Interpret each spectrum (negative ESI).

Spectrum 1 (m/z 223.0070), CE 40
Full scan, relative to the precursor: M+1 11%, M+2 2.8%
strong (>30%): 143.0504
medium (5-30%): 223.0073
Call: C10H7O4S-; most likely C10H8O4S as [M-H]-. No structure assigned. Confidence 1.00. tR 10.1 min.
Fragment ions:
- m/z 223.0073 C10H7O4S- (precursor)
- m/z 143.0504 C10H7O- loss of SO3
Structure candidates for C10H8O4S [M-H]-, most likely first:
- 19% 2-naphthyl sulfate, O=S(=O)(O)Oc1ccc2ccccc2c1
- 9% naphthalen-1-yl hydrogen sulfate, O=S(=O)(O)Oc1cccc2ccccc12
- 72% none of these

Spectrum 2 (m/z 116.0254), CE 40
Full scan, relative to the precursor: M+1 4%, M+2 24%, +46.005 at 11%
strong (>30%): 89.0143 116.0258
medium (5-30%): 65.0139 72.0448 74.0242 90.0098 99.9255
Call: C6H2N3-; most likely C6H3N3 as [M-H]-. No structure assigned. Confidence 0.98. tR 10.2 min.
Fragment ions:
- m/z 116.0258 C6H2N3- (precursor)
- m/z 90.0098 C4N3- loss of C2H2
Structure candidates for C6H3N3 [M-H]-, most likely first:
- 11% prop-1-ene-1,1,3-tricarbonitrile, N#CCC=C(C#N)C#N
- 4% 1H-pyrrole-3,4-dicarbonitrile, N#Cc1c[nH]cc1C#N
- 3% 1H-pyrrole-2,3-dicarbonitrile, N#Cc1cc[nH]c1C#N
- 82% none of these

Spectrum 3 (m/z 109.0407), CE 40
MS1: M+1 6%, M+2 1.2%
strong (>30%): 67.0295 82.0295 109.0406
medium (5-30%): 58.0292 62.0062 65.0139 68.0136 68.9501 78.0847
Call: C5H5N2O-; most likely C5H6N2O as [M-H]-. No structure assigned. Confidence 0.97. tR 10.2 min.
Fragment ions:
- m/z 109.0406 C5H5N2O- (precursor)
- m/z 82.0295 C4H4NO- loss of HCN
- m/z 68.0136 C3H2NO- loss of C2H3N
- m/z 67.0295 C3H3N2- loss of C2H2O
- m/z 65.0139 C3HN2- loss of C2H4O
Structure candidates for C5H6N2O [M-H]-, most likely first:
- 30% N-[(Z)-2-cyanoethenyl]acetamide, CC(=O)NC=CC#N
- 12% N-(1-cyanoethenyl)acetamide, C=C(C#N)NC(C)=O
- 4% 1-Acetylimidazole, CC(=O)n1ccnc1
- 54% none of these

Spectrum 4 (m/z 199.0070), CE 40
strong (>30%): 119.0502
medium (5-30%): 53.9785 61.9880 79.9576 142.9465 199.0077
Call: The ion is C8H7O4S-. Likely class: Organic sulfuric acids and derivatives. Confidence 1.00. tR 10.2 min.
Fragment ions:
- m/z 199.0077 C8H7O4S- (precursor)
- m/z 119.0502 C8H7O- loss of SO3

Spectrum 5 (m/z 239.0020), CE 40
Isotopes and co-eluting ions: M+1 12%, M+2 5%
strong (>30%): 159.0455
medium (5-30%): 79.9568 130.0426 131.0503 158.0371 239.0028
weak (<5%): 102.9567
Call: C10H7O5S-; most likely C10H8O5S as [M-H]-. No structure assigned. Confidence 1.00. tR 10.2 min.
Fragment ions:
- m/z 239.0028 C10H7O5S- (precursor)
- m/z 159.0455 C10H7O2- loss of SO3
- m/z 158.0371 C10H6O2-•
- m/z 131.0503 C9H7O- loss of CO4S

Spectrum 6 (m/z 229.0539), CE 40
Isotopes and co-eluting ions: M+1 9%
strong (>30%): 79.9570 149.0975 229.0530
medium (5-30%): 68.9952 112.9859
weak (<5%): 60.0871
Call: C10H13O4S-; most likely C10H14O4S as [M-H]-. No structure assigned. Confidence 1.00. tR 10.3 min.
Fragment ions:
- m/z 229.0530 C10H13O4S- (precursor)
- m/z 149.0975 C10H13O- loss of SO3
Structure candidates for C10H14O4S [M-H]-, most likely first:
- 8% thymol sulfate, Cc1ccc(C(C)C)c(OS(=O)(=O)O)c1
- 4% (2-methyl-5-propan-2-ylphenyl) hydrogen sulfate, Cc1ccc(C(C)C)cc1OS(=O)(=O)O
- 88% none of these

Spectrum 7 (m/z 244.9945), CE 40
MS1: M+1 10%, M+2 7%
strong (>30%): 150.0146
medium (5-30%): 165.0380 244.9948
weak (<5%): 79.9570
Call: C9H9O4S2-; most likely C9H10O4S2 as [M-H]-. No structure assigned. Confidence 0.99. tR 10.3 min.
Fragment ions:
- m/z 244.9948 C9H9O4S2- (precursor)
- m/z 165.0380 C9H9OS- loss of SO3
- m/z 150.0146 C8H6OS-•
Structure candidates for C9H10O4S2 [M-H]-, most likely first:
- 23% CSC=Cc1ccc(OS(=O)(=O)O)cc1 (in silico)
- 77% none of these

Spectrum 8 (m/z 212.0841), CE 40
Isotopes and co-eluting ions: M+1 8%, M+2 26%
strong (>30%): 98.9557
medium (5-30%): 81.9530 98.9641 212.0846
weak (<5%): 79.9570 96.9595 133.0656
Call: Unassigned. tR 10.4 min.

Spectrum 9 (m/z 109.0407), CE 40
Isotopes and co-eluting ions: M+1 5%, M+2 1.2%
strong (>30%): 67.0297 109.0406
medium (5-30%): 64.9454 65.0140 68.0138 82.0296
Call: The ion is C5H5N2O-. Confidence 1.00. tR 10.4 min.
Fragment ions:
- m/z 109.0406 C5H5N2O- (precursor)
- m/z 82.0296 C4H4NO- loss of HCN
- m/z 68.0138 C3H2NO- loss of C2H3N
- m/z 67.0297 C3H3N2- loss of C2H2O
- m/z 65.0140 C3HN2- loss of C2H4O

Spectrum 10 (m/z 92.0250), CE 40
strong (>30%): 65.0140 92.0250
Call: C4H2N3-; most likely C4H3N3 as [M-H]-. No structure assigned. Confidence 0.97. tR 10.4 min.
Fragment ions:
- m/z 92.0250 C4H2N3- (precursor)
- m/z 65.0140 C3HN2- loss of HCN

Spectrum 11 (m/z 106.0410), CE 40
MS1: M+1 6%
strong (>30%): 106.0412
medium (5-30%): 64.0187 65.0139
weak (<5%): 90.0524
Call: C5H4N3-; most likely C5H5N3 as [M-H]-. No structure assigned. Confidence 0.93. tR 10.4 min.
Fragment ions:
- m/z 106.0412 C5H4N3- (precursor)
- m/z 65.0139 C3HN2- loss of C2H3N
- m/z 64.0187 C4H2N- loss of CH2N2
Structure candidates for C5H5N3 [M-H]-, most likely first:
- 14% 5H-imidazo[1,2-b]pyrazole, c1cn2[nH]ccc2n1
- 86% none of these

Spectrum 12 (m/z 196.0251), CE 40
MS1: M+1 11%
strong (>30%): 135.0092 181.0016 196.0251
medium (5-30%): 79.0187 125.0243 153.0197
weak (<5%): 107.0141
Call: C8H6NO5-; most likely C8H7NO5 as [M-H]-. No structure assigned. Confidence 1.00. tR 10.5 min.
Fragment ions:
- m/z 196.0251 C8H6NO5- (precursor)
- m/z 153.0197 C7H5O4- loss of HNCO
- m/z 125.0243 C6H5O3- loss of C2HNO2
- m/z 79.0187 C5H3O- loss of C3H3NO4
Structure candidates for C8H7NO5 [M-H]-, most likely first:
- 57% 5-Nitrovanillin, COc1cc(C=O)cc([N+](=O)[O-])c1O
- 43% none of these

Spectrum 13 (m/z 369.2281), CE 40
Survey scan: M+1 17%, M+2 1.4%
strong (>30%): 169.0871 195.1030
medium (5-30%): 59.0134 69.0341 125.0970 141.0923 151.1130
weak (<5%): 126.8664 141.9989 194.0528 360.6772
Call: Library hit: TXB2; C20H34O6; [M-H]-; CCCCCC(O)C=CC1OC(O)CC(O)C1CC=CCCCC(=O)O. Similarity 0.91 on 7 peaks. tR 10.5 min.
Fragment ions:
- m/z 195.1030 C11H15O3- loss of C9H18O3
- m/z 169.0871 C9H13O3-
- m/z 151.1130 C10H15O-
- m/z 141.0923 C8H13O2-
- m/z 125.0970 C8H13O- (*C=CC(O)CCCCC)
- m/z 69.0341 C4H5O-
- m/z 59.0134 C2H3O2- acetate or sugar cross-ring ion

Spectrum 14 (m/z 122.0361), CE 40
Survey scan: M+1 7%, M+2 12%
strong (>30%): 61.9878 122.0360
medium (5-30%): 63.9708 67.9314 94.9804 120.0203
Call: Not annotated. tR 10.5 min.

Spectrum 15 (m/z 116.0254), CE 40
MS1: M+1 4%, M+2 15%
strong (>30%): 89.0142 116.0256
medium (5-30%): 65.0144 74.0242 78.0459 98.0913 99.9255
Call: C6H2N3-; most likely C6H3N3 as [M-H]-. No structure assigned. Confidence 0.98. tR 10.6 min.
Structure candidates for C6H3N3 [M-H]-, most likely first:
- 11% prop-1-ene-1,1,3-tricarbonitrile, N#CCC=C(C#N)C#N
- 4% 1H-pyrrole-3,4-dicarbonitrile, N#Cc1c[nH]cc1C#N
- 3% 1H-pyrrole-2,3-dicarbonitrile, N#Cc1cc[nH]c1C#N
- 82% none of these

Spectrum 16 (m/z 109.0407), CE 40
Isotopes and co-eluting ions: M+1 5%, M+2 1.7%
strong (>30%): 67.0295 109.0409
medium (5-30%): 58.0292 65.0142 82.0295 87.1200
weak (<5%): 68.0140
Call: C5H5N2O-; most likely C5H6N2O as [M-H]-. No structure assigned. Confidence 0.98. tR 10.6 min.
Fragment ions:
- m/z 109.0409 C5H5N2O- (precursor)
- m/z 82.0295 C4H4NO- loss of HCN
- m/z 68.0140 C3H2NO- loss of C2H3N
- m/z 67.0295 C3H3N2- loss of C2H2O
- m/z 65.0142 C3HN2- loss of C2H4O
Structure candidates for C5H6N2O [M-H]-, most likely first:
- 31% N-[(Z)-2-cyanoethenyl]acetamide, CC(=O)NC=CC#N
- 12% N-(1-cyanoethenyl)acetamide, C=C(C#N)NC(C)=O
- 4% 1-Acetylimidazole, CC(=O)n1ccnc1
- 53% none of these

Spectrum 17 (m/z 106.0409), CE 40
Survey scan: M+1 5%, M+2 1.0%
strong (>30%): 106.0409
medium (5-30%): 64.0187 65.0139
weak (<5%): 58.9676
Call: C5H4N3-; most likely C5H5N3 as [M-H]-. No structure assigned. Confidence 0.99. tR 10.6 min.
Fragment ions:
- m/z 106.0409 C5H4N3- (precursor)
- m/z 65.0139 C3HN2- loss of C2H3N
- m/z 64.0187 C4H2N- loss of CH2N2

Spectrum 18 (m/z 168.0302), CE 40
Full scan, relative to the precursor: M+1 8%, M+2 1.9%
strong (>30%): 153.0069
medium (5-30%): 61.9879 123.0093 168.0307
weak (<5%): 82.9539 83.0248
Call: The ion is C7H6NO4-. Confidence 1.00. tR 10.6 min.

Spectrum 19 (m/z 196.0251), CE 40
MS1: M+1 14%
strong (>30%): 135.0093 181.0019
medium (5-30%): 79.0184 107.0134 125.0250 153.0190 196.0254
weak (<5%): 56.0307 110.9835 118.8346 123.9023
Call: C8H6NO5-; most likely C8H7NO5 as [M-H]-. No structure assigned. Confidence 1.00. tR 10.7 min.
Fragment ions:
- m/z 196.0254 C8H6NO5- (precursor)
- m/z 153.0190 C7H5O4- loss of HNCO
- m/z 125.0250 C6H5O3- loss of C2HNO2
- m/z 79.0184 C5H3O- loss of C3H3NO4
Structure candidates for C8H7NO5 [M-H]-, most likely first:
- 57% 5-Nitrovanillin, COc1cc(C=O)cc([N+](=O)[O-])c1O
- 43% none of these

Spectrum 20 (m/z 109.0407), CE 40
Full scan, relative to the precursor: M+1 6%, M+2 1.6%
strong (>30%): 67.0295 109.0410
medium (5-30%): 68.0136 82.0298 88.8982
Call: C5H5N2O-; most likely C5H6N2O as [M-H]-. No structure assigned. Confidence 0.97. tR 10.7 min.
Fragment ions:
- m/z 109.0410 C5H5N2O- (precursor)
- m/z 82.0298 C4H4NO- loss of HCN
- m/z 68.0136 C3H2NO- loss of C2H3N
- m/z 67.0295 C3H3N2- loss of C2H2O
Structure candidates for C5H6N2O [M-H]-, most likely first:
- 43% N-[(Z)-2-cyanoethenyl]acetamide, CC(=O)NC=CC#N
- 8% N-(1-cyanoethenyl)acetamide, C=C(C#N)NC(C)=O
- 49% none of these

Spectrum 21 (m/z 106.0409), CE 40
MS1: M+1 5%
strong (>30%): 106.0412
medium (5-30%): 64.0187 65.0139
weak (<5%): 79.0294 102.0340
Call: C5H4N3-; most likely C5H5N3 as [M-H]-. No structure assigned. Confidence 0.98. tR 10.8 min.
Fragment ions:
- m/z 106.0412 C5H4N3- (precursor)
- m/z 79.0294 C4H3N2- loss of HCN
- m/z 65.0139 C3HN2- loss of C2H3N
- m/z 64.0187 C4H2N- loss of CH2N2
Structure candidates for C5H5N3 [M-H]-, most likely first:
- 6% 2-(1-aminoethylidene)propanedinitrile, CC(N)=C(C#N)C#N
- 5% CC(CC#N)=NC#N (in silico)
- 89% none of these

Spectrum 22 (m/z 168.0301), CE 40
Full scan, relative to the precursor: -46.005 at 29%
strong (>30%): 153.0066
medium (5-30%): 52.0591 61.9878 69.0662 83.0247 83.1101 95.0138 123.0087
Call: The ion is C7H6NO4-. Confidence 1.00. tR 10.8 min.
Fragment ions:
- m/z 95.0138 C5H3O2- loss of C2H3NO2

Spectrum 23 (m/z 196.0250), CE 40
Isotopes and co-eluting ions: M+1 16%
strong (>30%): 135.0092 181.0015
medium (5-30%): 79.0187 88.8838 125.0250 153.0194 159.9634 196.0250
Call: C8H6NO5-; most likely C8H7NO5 as [M-H]-. No structure assigned. Confidence 1.00. tR 10.9 min.
Fragment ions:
- m/z 196.0250 C8H6NO5- (precursor)
- m/z 153.0194 C7H5O4- loss of HNCO
- m/z 125.0250 C6H5O3- loss of C2HNO2
- m/z 79.0187 C5H3O- loss of C3H3NO4
Structure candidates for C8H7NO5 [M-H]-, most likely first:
- 57% 5-Nitrovanillin, COc1cc(C=O)cc([N+](=O)[O-])c1O
- 43% none of these

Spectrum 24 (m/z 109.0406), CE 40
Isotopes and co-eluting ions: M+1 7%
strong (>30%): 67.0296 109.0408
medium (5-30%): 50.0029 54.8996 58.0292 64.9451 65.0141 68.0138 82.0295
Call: C5H5N2O-; most likely C5H6N2O as [M-H]-. No structure assigned. Confidence 0.97. tR 10.9 min.
Fragment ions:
- m/z 109.0408 C5H5N2O- (precursor)
- m/z 82.0295 C4H4NO- loss of HCN
- m/z 68.0138 C3H2NO- loss of C2H3N
- m/z 67.0296 C3H3N2- loss of C2H2O
- m/z 65.0141 C3HN2- loss of C2H4O
- m/z 50.0029 C3N- loss of C2H5NO
Structure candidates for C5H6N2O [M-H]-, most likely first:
- 30% N-[(Z)-2-cyanoethenyl]acetamide, CC(=O)NC=CC#N
- 12% N-(1-cyanoethenyl)acetamide, C=C(C#N)NC(C)=O
- 4% 1-Acetylimidazole, CC(=O)n1ccnc1
- 54% none of these

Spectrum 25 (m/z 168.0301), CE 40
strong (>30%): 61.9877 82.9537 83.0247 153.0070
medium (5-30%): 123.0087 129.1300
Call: The ion is C7H6NO4-. Confidence 1.00. tR 11.0 min.

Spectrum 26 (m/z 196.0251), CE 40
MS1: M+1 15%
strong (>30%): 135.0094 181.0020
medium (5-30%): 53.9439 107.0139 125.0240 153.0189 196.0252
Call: C8H6NO5-; most likely C8H7NO5 as [M-H]-. No structure assigned. Confidence 1.00. tR 11.0 min.
Fragment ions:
- m/z 196.0252 C8H6NO5- (precursor)
- m/z 153.0189 C7H5O4- loss of HNCO
- m/z 125.0240 C6H5O3- loss of C2HNO2
Structure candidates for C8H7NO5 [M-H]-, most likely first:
- 57% 5-Nitrovanillin, COc1cc(C=O)cc([N+](=O)[O-])c1O
- 43% none of these

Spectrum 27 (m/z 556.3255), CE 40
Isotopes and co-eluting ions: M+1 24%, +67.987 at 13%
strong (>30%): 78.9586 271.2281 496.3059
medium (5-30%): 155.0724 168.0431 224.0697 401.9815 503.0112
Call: The ion is C25H51NO10P-. Confidence 0.99. tR 11.0 min.
Fragment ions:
- m/z 496.3059 C23H47NO8P- loss of C2H4O2
- m/z 271.2281 C16H31O3-
- m/z 224.0697 C7H15NO5P-
- m/z 168.0431 C4H11NO4P-
- m/z 155.0724 C8H11O3-
- m/z 78.9586 O3P-

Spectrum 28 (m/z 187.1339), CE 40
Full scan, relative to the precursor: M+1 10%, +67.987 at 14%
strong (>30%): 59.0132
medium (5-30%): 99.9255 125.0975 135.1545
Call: The ion is C10H19O3-. Confidence 1.00. tR 11.1 min.
Fragment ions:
- m/z 125.0975 C8H13O- loss of C2H6O2
- m/z 59.0132 C2H3O2- loss of C8H16O

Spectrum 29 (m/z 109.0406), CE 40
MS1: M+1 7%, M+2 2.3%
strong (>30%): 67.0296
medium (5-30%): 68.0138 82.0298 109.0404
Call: C5H5N2O-; most likely C5H6N2O as [M-H]-. No structure assigned. Confidence 0.98. tR 11.1 min.
Fragment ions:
- m/z 109.0404 C5H5N2O- (precursor)
- m/z 82.0298 C4H4NO- loss of HCN
- m/z 68.0138 C3H2NO- loss of C2H3N
- m/z 67.0296 C3H3N2- loss of C2H2O
Structure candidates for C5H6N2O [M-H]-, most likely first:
- 43% N-[(Z)-2-cyanoethenyl]acetamide, CC(=O)NC=CC#N
- 8% N-(1-cyanoethenyl)acetamide, C=C(C#N)NC(C)=O
- 49% none of these

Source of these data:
Source: Canis lupus familiaris
MS platform: Thermo Q Exactive Orbitrap
Material: serum
Sample metadata: chromatography: Reversed phase; ACE Excel 2 C18-PFP (100 x 2.1mm, 2um)
Dataset: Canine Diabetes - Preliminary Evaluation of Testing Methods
